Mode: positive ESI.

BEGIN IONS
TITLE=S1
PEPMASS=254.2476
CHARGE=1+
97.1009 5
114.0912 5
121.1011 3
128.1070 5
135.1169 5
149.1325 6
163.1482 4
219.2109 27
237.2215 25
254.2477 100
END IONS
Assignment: C16H32NO+; most likely C16H31NO as [M+H]+. No structure assigned. Likely class: Fatty Acyls. RT = 28.4 min.
Annotated peaks: 97.1009: C7H13+ (loss of C9H19NO); 114.0912: C6H12NO+ (loss of C10H20); 121.1011: C9H13+ (loss of C7H19NO); 128.1070: C7H14NO+ (loss of C9H18); 135.1169: C10H15+ (loss of C6H17NO); 219.2109: C16H27+ (loss of H2O + NH3); 237.2215: C16H29O+ (loss of NH3); 254.2477: C16H32NO+ precursor

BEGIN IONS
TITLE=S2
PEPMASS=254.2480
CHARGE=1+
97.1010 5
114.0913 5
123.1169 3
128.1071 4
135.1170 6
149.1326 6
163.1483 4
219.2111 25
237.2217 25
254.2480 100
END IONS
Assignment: C16H32NO+; most likely C16H31NO as [M+H]+. No structure assigned. RT = 35.5 min.
Annotated peaks: 97.1010: C7H13+ (loss of C9H19NO); 114.0913: C6H12NO+ (loss of C10H20); 123.1169: C9H15+ (loss of C7H17NO); 128.1071: C7H14NO+ (loss of C9H18); 135.1170: C10H15+ (loss of C6H17NO); 219.2111: C16H27+ (loss of H2O + NH3); 237.2217: C16H29O+ (loss of NH3); 254.2480: C16H32NO+ precursor

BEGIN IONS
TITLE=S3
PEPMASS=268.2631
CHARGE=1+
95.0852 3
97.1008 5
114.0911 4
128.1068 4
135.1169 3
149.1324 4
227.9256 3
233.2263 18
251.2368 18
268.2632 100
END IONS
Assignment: Composition C17H34NO+; not identified further. RT = 31.4 min.
Annotated peaks: 95.0852: C7H11+ (loss of C10H23NO); 97.1008: C7H13+ (loss of C10H21NO); 114.0911: C6H12NO+ (loss of C11H22); 128.1068: C7H14NO+ (loss of C10H20); 135.1169: C10H15+ (loss of C7H19NO); 233.2263: C17H29+ (loss of H2O + NH3); 251.2368: C17H31O+ (loss of NH3); 268.2632: C17H34NO+ precursor

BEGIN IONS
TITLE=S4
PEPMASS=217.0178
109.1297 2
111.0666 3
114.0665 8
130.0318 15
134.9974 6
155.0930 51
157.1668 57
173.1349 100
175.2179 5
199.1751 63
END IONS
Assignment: Not annotated. RT = 34.2 min

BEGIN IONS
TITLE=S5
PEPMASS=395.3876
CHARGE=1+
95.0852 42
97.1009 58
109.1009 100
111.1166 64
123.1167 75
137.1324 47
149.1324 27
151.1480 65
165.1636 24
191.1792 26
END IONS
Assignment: C26H51O2+; most likely C26H50O2 as [M+H]+. No structure assigned. RT = 29.6 min.
Annotated peaks: 95.0852: C7H11+; 97.1009: C7H13+; 109.1009: C8H13+; 111.1166: C8H15+; 123.1167: C9H15+; 137.1324: C10H17+; 149.1324: C11H17+; 151.1480: C11H19+; 165.1636: C12H21+; 191.1792: C14H23+

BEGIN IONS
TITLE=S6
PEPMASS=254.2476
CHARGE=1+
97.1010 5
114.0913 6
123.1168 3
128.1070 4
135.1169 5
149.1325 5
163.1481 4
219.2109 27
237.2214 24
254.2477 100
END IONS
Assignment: C16H32NO+; most likely C16H31NO as [M+H]+. No structure assigned. RT = 31.7 min.
Annotated peaks: 97.1010: C7H13+ (loss of C9H19NO); 114.0913: C6H12NO+ (loss of C10H20); 123.1168: C9H15+ (loss of C7H17NO); 128.1070: C7H14NO+ (loss of C9H18); 135.1169: C10H15+ (loss of C6H17NO); 219.2109: C16H27+ (loss of H2O + NH3); 237.2214: C16H29O+ (loss of NH3); 254.2477: C16H32NO+ precursor

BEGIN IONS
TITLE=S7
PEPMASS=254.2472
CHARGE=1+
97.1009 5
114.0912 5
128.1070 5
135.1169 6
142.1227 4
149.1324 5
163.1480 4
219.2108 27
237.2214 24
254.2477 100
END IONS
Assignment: C16H32NO+; most likely C16H31NO as [M+H]+. No structure assigned. RT = 29.5 min.
Annotated peaks: 97.1009: C7H13+ (loss of C9H19NO); 114.0912: C6H12NO+ (loss of C10H20); 128.1070: C7H14NO+ (loss of C9H18); 135.1169: C10H15+ (loss of C6H17NO); 142.1227: C8H16NO+ (loss of C8H16); 219.2108: C16H27+ (loss of H2O + NH3); 237.2214: C16H29O+ (loss of NH3); 254.2477: C16H32NO+ precursor

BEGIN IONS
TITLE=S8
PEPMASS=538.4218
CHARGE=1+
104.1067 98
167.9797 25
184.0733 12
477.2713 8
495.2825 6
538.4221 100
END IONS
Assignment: C28H61NO6P+; most likely C28H60NO6P as [M+H]+. No structure assigned. RT = 32.6 min.
Annotated peaks: 104.1067: C5H14NO+; 184.0733: C5H15NO4P+; 538.4221: C28H61NO6P+ precursor

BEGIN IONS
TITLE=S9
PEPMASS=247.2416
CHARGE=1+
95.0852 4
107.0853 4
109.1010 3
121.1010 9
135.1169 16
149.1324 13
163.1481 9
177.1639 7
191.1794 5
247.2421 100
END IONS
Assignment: Composition C18H31+; not identified further. RT = 31.0 min.
Annotated peaks: 95.0852: C7H11+ (loss of C11H20); 107.0853: C8H11+ (loss of C10H20); 109.1010: C8H13+ (loss of C10H18); 121.1010: C9H13+ (loss of C9H18); 135.1169: C10H15+ (loss of C8H16); 149.1324: C11H17+ (loss of C7H14); 163.1481: C12H19+ (loss of C6H12); 177.1639: C13H21+ (loss of C5H10); 191.1794: C14H23+ (loss of C4H8); 247.2421: C18H31+ precursor

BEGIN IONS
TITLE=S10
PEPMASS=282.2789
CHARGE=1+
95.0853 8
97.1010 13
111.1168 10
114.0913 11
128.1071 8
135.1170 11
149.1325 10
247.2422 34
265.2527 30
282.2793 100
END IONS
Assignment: Lipid FA 18:1 amide (C18H35NO, [M+H]+), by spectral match. RT = 35.3 min.
Annotated peaks: 95.0853: C7H11+ (loss of C11H25NO); 97.1010: C7H13+ (loss of C11H23NO); 111.1168: C8H15+ (loss of C10H21NO); 114.0913: C6H12NO+ (loss of C12H24); 128.1071: C7H14NO+ (loss of C11H22); 135.1170: C10H15+ (loss of C8H21NO); 149.1325: C11H17+ (loss of C7H19NO); 247.2422: C18H31+ (loss of H2O + NH3); 265.2527: C18H33O+ (loss of NH3); 282.2793: C18H36NO+ precursor

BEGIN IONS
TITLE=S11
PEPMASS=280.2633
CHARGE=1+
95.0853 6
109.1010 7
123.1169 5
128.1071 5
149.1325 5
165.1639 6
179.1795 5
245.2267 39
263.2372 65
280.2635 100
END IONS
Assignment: Composition C18H34NO+; not identified further. Likely class: Fatty Acyls. RT = 33.5 min.
Annotated peaks: 95.0853: C7H11+ (loss of C11H23NO); 109.1010: C8H13+ (loss of C10H21NO); 123.1169: C9H15+ (loss of C9H19NO); 128.1071: C7H14NO+ (loss of C11H20); 149.1325: C11H17+ (loss of C7H17NO); 165.1639: C12H21+ (loss of C6H13NO); 179.1795: C13H23+ (loss of C5H11NO); 245.2267: C18H29+ (loss of H2O + NH3); 263.2372: C18H31O+ (loss of NH3); 280.2635: C18H34NO+ precursor

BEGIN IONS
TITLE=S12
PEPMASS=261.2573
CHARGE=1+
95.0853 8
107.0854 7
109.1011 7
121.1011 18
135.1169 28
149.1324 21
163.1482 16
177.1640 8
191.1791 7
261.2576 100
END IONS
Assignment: Composition C19H33+; not identified further. RT = 28.3 min.
Annotated peaks: 95.0853: C7H11+ (loss of C12H22); 107.0854: C8H11+ (loss of C11H22); 109.1011: C8H13+ (loss of C11H20); 121.1011: C9H13+ (loss of C10H20); 135.1169: C10H15+ (loss of C9H18); 149.1324: C11H17+ (loss of C8H16); 163.1482: C12H19+ (loss of C7H14); 177.1640: C13H21+ (loss of C6H12); 191.1791: C14H23+ (loss of C5H10); 261.2576: C19H33+ precursor

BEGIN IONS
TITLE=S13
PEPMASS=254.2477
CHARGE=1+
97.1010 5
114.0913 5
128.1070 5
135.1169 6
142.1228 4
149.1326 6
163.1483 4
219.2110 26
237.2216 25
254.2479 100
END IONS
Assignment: C16H32NO+; most likely C16H31NO as [M+H]+. No structure assigned. RT = 34.0 min.
Annotated peaks: 97.1010: C7H13+ (loss of C9H19NO); 114.0913: C6H12NO+ (loss of C10H20); 128.1070: C7H14NO+ (loss of C9H18); 135.1169: C10H15+ (loss of C6H17NO); 142.1228: C8H16NO+ (loss of C8H16); 219.2110: C16H27+ (loss of H2O + NH3); 237.2216: C16H29O+ (loss of NH3); 254.2479: C16H32NO+ precursor

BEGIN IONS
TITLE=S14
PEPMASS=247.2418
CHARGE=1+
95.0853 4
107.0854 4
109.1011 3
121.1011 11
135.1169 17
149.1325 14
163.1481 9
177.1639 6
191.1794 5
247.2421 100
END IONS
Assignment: Composition C18H31+; not identified further. RT = 28.6 min.
Annotated peaks: 95.0853: C7H11+ (loss of C11H20); 107.0854: C8H11+ (loss of C10H20); 109.1011: C8H13+ (loss of C10H18); 121.1011: C9H13+ (loss of C9H18); 135.1169: C10H15+ (loss of C8H16); 149.1325: C11H17+ (loss of C7H14); 163.1481: C12H19+ (loss of C6H12); 177.1639: C13H21+ (loss of C5H10); 191.1794: C14H23+ (loss of C4H8); 247.2421: C18H31+ precursor

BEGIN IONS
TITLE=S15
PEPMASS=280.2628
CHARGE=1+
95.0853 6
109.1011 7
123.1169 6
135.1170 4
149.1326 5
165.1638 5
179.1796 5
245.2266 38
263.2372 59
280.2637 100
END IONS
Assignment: Composition C18H34NO+; not identified further. RT = 28.0 min.
Annotated peaks: 95.0853: C7H11+ (loss of C11H23NO); 109.1011: C8H13+ (loss of C10H21NO); 123.1169: C9H15+ (loss of C9H19NO); 135.1170: C10H15+ (loss of C8H19NO); 149.1326: C11H17+ (loss of C7H17NO); 165.1638: C12H21+ (loss of C6H13NO); 179.1796: C13H23+ (loss of C5H11NO); 245.2266: C18H29+ (loss of H2O + NH3); 263.2372: C18H31O+ (loss of NH3); 280.2637: C18H34NO+ precursor

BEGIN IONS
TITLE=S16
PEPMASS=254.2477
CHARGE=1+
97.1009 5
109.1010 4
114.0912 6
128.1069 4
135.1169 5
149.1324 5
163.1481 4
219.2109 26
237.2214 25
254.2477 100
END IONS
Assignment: C16H32NO+; most likely C16H31NO as [M+H]+. No structure assigned. Likely class: Fatty Acyls. RT = 32.9 min.
Annotated peaks: 97.1009: C7H13+ (loss of C9H19NO); 109.1010: C8H13+ (loss of C8H19NO); 114.0912: C6H12NO+ (loss of C10H20); 128.1069: C7H14NO+ (loss of C9H18); 135.1169: C10H15+ (loss of C6H17NO); 219.2109: C16H27+ (loss of H2O + NH3); 237.2214: C16H29O+ (loss of NH3); 254.2477: C16H32NO+ precursor

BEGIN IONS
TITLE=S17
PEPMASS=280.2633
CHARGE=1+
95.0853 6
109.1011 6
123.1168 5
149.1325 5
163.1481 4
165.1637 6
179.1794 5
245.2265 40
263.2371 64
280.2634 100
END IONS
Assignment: Composition C18H34NO+; not identified further. Likely class: Fatty Acyls. RT = 35.7 min.
Annotated peaks: 95.0853: C7H11+ (loss of C11H23NO); 109.1011: C8H13+ (loss of C10H21NO); 123.1168: C9H15+ (loss of C9H19NO); 149.1325: C11H17+ (loss of C7H17NO); 163.1481: C12H19+ (loss of C6H15NO); 165.1637: C12H21+ (loss of C6H13NO); 179.1794: C13H23+ (loss of C5H11NO); 245.2265: C18H29+ (loss of H2O + NH3); 263.2371: C18H31O+ (loss of NH3); 280.2634: C18H34NO+ precursor

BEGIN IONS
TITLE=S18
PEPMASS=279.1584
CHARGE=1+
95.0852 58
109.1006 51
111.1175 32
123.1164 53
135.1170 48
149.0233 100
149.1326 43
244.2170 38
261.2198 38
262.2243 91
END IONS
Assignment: C16H23O4+; most likely C16H22O4 as [M+H]+. No structure assigned. RT = 29.4 min.
Chance of each structure for C16H22O4 [M+H]+: Dibutyl phthalate, CCCCOC(=O)c1ccccc1C(=O)OCCCC: 30%; Diisobutyl phthalate, CC(C)COC(=O)c1ccccc1C(=O)OCC(C)C: 11%; MEHP, CCCCC(CC)COC(=O)c1ccccc1C(=O)O: 5%; other: 54%
Annotated peaks: 95.0852: C7H11+ (loss of C9H12O4); 109.1006: C8H13+ (loss of C8H10O4); 111.1175: C8H15+ (loss of C8H8O4); 123.1164: C9H15+ (loss of C7H8O4); 135.1170: C10H15+ (loss of C6H8O4); 149.0233: C8H5O3+ (loss of C8H18O); 149.1326: C11H17+ (loss of C5H6O4)

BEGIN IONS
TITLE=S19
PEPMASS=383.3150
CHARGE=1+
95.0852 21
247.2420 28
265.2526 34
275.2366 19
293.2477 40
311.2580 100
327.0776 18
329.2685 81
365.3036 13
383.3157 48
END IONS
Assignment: Composition C23H43O4+; not identified further. RT = 34.9 min.
Annotated peaks: 95.0852: C7H11+; 247.2420: C18H31+ (loss of C5H12O4); 265.2526: C18H33O+ (loss of C5H10O3); 293.2477: C19H33O2+ (loss of C4H10O2); 311.2580: C19H35O3+ (loss of C4H8O); 329.2685: C19H37O4+ (loss of C4H6); 365.3036: C23H41O3+ (loss of H2O); 383.3157: C23H43O4+ precursor

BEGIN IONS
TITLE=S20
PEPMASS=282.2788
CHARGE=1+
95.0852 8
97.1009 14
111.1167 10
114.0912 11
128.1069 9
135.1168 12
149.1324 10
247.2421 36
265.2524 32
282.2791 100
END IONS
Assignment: FA 18:1 amide, C18H35NO, [M+H]+ (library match). RT = 28.8 min.
Annotated peaks: 95.0852: C7H11+ (loss of C11H25NO); 97.1009: C7H13+ (loss of C11H23NO); 111.1167: C8H15+ (loss of C10H21NO); 114.0912: C6H12NO+ (loss of C12H24); 128.1069: C7H14NO+ (loss of C11H22); 135.1168: C10H15+ (loss of C8H21NO); 149.1324: C11H17+ (loss of C7H19NO); 247.2421: C18H31+ (loss of H2O + NH3); 265.2524: C18H33O+ (loss of NH3); 282.2791: C18H36NO+ precursor

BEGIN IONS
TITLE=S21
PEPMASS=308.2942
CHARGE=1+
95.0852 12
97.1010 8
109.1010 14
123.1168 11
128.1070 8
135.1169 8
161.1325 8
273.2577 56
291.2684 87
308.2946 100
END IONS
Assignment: Composition C20H38NO+; not identified further. RT = 27.8 min.
Annotated peaks: 95.0852: C7H11+; 97.1010: C7H13+; 109.1010: C8H13+ (loss of C12H25NO); 123.1168: C9H15+ (loss of C11H23NO); 128.1070: C7H14NO+ (loss of C13H24); 135.1169: C10H15+ (loss of C10H23NO); 161.1325: C12H17+ (loss of C8H21NO); 273.2577: C20H33+ (loss of H2O + NH3); 291.2684: C20H35O+ (loss of NH3); 308.2946: C20H38NO+ precursor

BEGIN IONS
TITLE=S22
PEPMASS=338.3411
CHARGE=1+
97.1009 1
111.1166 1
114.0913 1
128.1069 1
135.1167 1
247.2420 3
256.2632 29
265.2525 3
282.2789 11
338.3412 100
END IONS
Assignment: C22H44NO+; most likely C22H43NO as [M+H]+. No structure assigned. RT = 33.7 min.
Annotated peaks: 97.1009: C7H13+; 256.2632: C16H34NO+ (loss of C6H10); 265.2525: C18H33O+ (loss of C4H11N); 282.2789: C18H36NO+ (loss of C4H8); 338.3412: C22H44NO+ precursor

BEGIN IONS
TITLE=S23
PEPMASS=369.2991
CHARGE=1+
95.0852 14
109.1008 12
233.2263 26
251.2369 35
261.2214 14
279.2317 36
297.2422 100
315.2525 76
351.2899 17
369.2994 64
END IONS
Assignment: Composition C22H41O4+; not identified further. RT = 31.4 min.
Chance of each structure: 1,6-dioxacyclotetracosane-7,24-dione, O=C1CCCCCCCCCCCCCCCCC(=O)OCCCCO1 as [M+H]+: 25%; O=C(O)CCCCCCCCCCCCCCCCC(=O)OCCCCO as [M+H-H2O]+ (in silico): 4%; other: 71%
Annotated peaks: 95.0852: C7H11+; 109.1008: C8H13+; 233.2263: C17H29+ (loss of C5H12O4); 251.2369: C17H31O+ (loss of C5H10O3); 279.2317: C18H31O2+ (loss of C4H10O2); 297.2422: C18H33O3+ (loss of C4H8O); 315.2525: C18H35O4+ (loss of C4H6); 351.2899: C22H39O3+ (loss of H2O); 369.2994: C22H41O4+ precursor

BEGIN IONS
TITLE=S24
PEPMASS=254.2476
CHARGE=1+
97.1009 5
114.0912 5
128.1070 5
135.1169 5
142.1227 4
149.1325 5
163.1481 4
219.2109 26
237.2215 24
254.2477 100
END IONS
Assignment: C16H32NO+; most likely C16H31NO as [M+H]+. No structure assigned. RT = 30.6 min.
Annotated peaks: 97.1009: C7H13+ (loss of C9H19NO); 114.0912: C6H12NO+ (loss of C10H20); 128.1070: C7H14NO+ (loss of C9H18); 135.1169: C10H15+ (loss of C6H17NO); 142.1227: C8H16NO+ (loss of C8H16); 219.2109: C16H27+ (loss of H2O + NH3); 237.2215: C16H29O+ (loss of NH3); 254.2477: C16H32NO+ precursor

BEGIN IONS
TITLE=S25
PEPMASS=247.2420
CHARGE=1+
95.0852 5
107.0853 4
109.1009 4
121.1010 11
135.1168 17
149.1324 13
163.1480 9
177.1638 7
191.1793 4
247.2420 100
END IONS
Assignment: Composition C18H31+; not identified further. RT = 33.4 min.
Annotated peaks: 95.0852: C7H11+ (loss of C11H20); 107.0853: C8H11+ (loss of C10H20); 109.1009: C8H13+ (loss of C10H18); 121.1010: C9H13+ (loss of C9H18); 135.1168: C10H15+ (loss of C8H16); 149.1324: C11H17+ (loss of C7H14); 163.1480: C12H19+ (loss of C6H12); 177.1638: C13H21+ (loss of C5H10); 191.1793: C14H23+ (loss of C4H8); 247.2420: C18H31+ precursor

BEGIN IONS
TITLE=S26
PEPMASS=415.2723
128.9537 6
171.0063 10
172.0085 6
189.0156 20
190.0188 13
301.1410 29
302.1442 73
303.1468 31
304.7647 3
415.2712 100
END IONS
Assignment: No confident match or formula. RT = 32.7 min

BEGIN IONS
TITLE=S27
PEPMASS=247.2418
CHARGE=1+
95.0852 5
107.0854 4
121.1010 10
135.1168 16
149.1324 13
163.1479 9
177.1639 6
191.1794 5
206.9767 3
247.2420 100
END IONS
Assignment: Composition C18H31+; not identified further. RT = 34.4 min.
Annotated peaks: 95.0852: C7H11+ (loss of C11H20); 107.0854: C8H11+ (loss of C10H20); 121.1010: C9H13+ (loss of C9H18); 135.1168: C10H15+ (loss of C8H16); 149.1324: C11H17+ (loss of C7H14); 163.1479: C12H19+ (loss of C6H12); 177.1639: C13H21+ (loss of C5H10); 191.1794: C14H23+ (loss of C4H8); 247.2420: C18H31+ precursor

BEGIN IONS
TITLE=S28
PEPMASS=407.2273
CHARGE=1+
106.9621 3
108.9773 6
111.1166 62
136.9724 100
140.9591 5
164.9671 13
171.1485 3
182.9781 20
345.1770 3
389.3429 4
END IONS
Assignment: C20H39O4S2+; most likely C20H38O4S2 as [M+H]+. No structure assigned. RT = 30.8 min.
Chance of each structure for C20H38O4S2 [M+H]+: CCCCC(CC)COC(=O)CSSCC(=O)OCC(CC)CCCC: 26%; CC(C)CCCCCOC(=O)CSSCC(=O)OCCCCCC(C)C: 12%; octyl 2-[(2-octoxy-2-oxoethyl)disulfanyl]acetate, CCCCCCCCOC(=O)CSSCC(=O)OCCCCCCCC: 6%; other: 56%
Annotated peaks: 108.9773: C2H5OS2+; 111.1166: C8H15+; 136.9724: C3H5O2S2+; 164.9671: C4H5O3S2+; 182.9781: C4H7O4S2+

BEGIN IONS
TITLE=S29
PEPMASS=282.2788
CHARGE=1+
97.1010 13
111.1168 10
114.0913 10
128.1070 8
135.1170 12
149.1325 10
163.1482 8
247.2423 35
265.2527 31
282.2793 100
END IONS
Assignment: [M+H]+ of FA 18:1 amide, C18H35NO; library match, given at the level the spectrum supports. The chain is known only by its carbons and double bonds. RT = 33.2 min.
Annotated peaks: 97.1010: C7H13+ (loss of C11H23NO); 111.1168: C8H15+ (loss of C10H21NO); 114.0913: C6H12NO+ (loss of C12H24); 128.1070: C7H14NO+ (loss of C11H22); 135.1170: C10H15+ (loss of C8H21NO); 149.1325: C11H17+ (loss of C7H19NO); 247.2423: C18H31+ (loss of H2O + NH3); 265.2527: C18H33O+ (loss of NH3); 282.2793: C18H36NO+ precursor

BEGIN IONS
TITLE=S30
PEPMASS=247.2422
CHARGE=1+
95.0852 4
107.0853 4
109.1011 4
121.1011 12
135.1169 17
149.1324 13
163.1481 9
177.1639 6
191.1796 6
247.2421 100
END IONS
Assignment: Composition C18H31+; not identified further. RT = 35.5 min.
Annotated peaks: 95.0852: C7H11+ (loss of C11H20); 107.0853: C8H11+ (loss of C10H20); 109.1011: C8H13+ (loss of C10H18); 121.1011: C9H13+ (loss of C9H18); 135.1169: C10H15+ (loss of C8H16); 149.1324: C11H17+ (loss of C7H14); 163.1481: C12H19+ (loss of C6H12); 177.1639: C13H21+ (loss of C5H10); 191.1796: C14H23+ (loss of C4H8); 247.2421: C18H31+ precursor

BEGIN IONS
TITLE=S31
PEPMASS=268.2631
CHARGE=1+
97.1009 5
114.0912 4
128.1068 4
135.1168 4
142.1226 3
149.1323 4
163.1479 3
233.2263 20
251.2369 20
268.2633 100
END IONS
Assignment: Composition C17H34NO+; not identified further. RT = 30.4 min.
Annotated peaks: 97.1009: C7H13+ (loss of C10H21NO); 114.0912: C6H12NO+ (loss of C11H22); 128.1068: C7H14NO+ (loss of C10H20); 135.1168: C10H15+ (loss of C7H19NO); 142.1226: C8H16NO+ (loss of C9H18); 233.2263: C17H29+ (loss of H2O + NH3); 251.2369: C17H31O+ (loss of NH3); 268.2633: C17H34NO+ precursor

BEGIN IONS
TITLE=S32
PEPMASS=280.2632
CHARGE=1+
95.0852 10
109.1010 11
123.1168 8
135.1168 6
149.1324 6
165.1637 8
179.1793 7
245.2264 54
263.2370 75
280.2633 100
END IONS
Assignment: Composition C18H34NO+; not identified further. RT = 29.1 min.
Annotated peaks: 95.0852: C7H11+ (loss of C11H23NO); 109.1010: C8H13+ (loss of C10H21NO); 123.1168: C9H15+ (loss of C9H19NO); 135.1168: C10H15+ (loss of C8H19NO); 149.1324: C11H17+ (loss of C7H17NO); 165.1637: C12H21+ (loss of C6H13NO); 179.1793: C13H23+ (loss of C5H11NO); 245.2264: C18H29+ (loss of H2O + NH3); 263.2370: C18H31O+ (loss of NH3); 280.2633: C18H34NO+ precursor

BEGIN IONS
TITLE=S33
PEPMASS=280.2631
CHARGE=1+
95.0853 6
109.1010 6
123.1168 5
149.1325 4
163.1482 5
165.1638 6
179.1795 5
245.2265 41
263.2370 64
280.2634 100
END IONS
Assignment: Composition C18H34NO+; not identified further. RT = 30.5 min.
Annotated peaks: 95.0853: C7H11+ (loss of C11H23NO); 109.1010: C8H13+ (loss of C10H21NO); 123.1168: C9H15+ (loss of C9H19NO); 149.1325: C11H17+ (loss of C7H17NO); 163.1482: C12H19+ (loss of C6H15NO); 165.1638: C12H21+ (loss of C6H13NO); 179.1795: C13H23+ (loss of C5H11NO); 245.2265: C18H29+ (loss of H2O + NH3); 263.2370: C18H31O+ (loss of NH3); 280.2634: C18H34NO+ precursor

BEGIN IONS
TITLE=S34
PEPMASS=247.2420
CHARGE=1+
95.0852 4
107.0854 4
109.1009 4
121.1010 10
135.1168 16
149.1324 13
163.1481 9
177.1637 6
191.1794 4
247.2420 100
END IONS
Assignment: Composition C18H31+; not identified further. RT = 32.2 min.
Annotated peaks: 95.0852: C7H11+ (loss of C11H20); 107.0854: C8H11+ (loss of C10H20); 109.1009: C8H13+ (loss of C10H18); 121.1010: C9H13+ (loss of C9H18); 135.1168: C10H15+ (loss of C8H16); 149.1324: C11H17+ (loss of C7H14); 163.1481: C12H19+ (loss of C6H12); 177.1637: C13H21+ (loss of C5H10); 191.1794: C14H23+ (loss of C4H8); 247.2420: C18H31+ precursor

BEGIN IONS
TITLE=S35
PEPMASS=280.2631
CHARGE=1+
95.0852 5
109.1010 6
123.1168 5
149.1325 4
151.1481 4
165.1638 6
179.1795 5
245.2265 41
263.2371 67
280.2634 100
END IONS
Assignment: Composition C18H34NO+; not identified further. RT = 34.5 min.
Annotated peaks: 95.0852: C7H11+ (loss of C11H23NO); 109.1010: C8H13+ (loss of C10H21NO); 123.1168: C9H15+ (loss of C9H19NO); 149.1325: C11H17+ (loss of C7H17NO); 151.1481: C11H19+ (loss of C7H15NO); 165.1638: C12H21+ (loss of C6H13NO); 179.1795: C13H23+ (loss of C5H11NO); 245.2265: C18H29+ (loss of H2O + NH3); 263.2371: C18H31O+ (loss of NH3); 280.2634: C18H34NO+ precursor

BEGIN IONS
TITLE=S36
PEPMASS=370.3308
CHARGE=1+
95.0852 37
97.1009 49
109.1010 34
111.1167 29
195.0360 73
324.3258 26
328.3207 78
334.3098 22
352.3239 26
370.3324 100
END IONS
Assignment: C22H44NO3+; most likely C22H43NO3 as [M+H]+. No structure assigned. RT = 33.4 min.
Chance of each structure for C22H43NO3 [M+H]+: 2-acetamidoicosanoic acid, CCCCCCCCCCCCCCCCCCC(NC(C)=O)C(=O)O: 19%; other: 81%
Annotated peaks: 95.0852: C7H11+; 97.1009: C7H13+; 109.1010: C8H13+; 111.1167: C8H15+; 324.3258: C21H42NO+ (loss of CH2O2); 328.3207: C20H42NO2+ (loss of C2H2O); 334.3098: C22H40NO+ (loss of 2 H2O); 370.3324: C22H44NO3+ precursor

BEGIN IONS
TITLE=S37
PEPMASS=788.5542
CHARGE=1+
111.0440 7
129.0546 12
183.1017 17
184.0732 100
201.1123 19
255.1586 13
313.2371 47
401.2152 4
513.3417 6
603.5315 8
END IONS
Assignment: ether phosphatidylcholine; PC O-38:8; C46H78NO7P; [M+H]+. Sum composition; the individual chains are not resolved. RT = 33.9 min.
Annotated peaks: 111.0440: C6H7O2+; 129.0546: C6H9O3+; 183.1017: C10H15O3+; 184.0732: C5H15NO4P+; 201.1123: C10H17O4+; 255.1586: C14H23O4+; 313.2371: C18H33O4+

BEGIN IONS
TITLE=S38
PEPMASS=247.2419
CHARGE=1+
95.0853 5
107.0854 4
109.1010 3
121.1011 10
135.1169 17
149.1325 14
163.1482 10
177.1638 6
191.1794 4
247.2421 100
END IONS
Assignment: Composition C18H31+; not identified further. RT = 29.7 min.
Annotated peaks: 95.0853: C7H11+ (loss of C11H20); 107.0854: C8H11+ (loss of C10H20); 109.1010: C8H13+ (loss of C10H18); 121.1011: C9H13+ (loss of C9H18); 135.1169: C10H15+ (loss of C8H16); 149.1325: C11H17+ (loss of C7H14); 163.1482: C12H19+ (loss of C6H12); 177.1638: C13H21+ (loss of C5H10); 191.1794: C14H23+ (loss of C4H8); 247.2421: C18H31+ precursor

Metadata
Organism or sample type: Homo sapiens
MS platform: LTQ Orbitrap Velos
Preparation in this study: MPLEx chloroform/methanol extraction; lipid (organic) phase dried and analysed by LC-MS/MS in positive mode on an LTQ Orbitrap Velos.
Treatment: MERS-CoV expressing RFP infection
Material: Calu-3 2B4 cells
Time: 12 hours
Method: lipidomics, positive mode
Study: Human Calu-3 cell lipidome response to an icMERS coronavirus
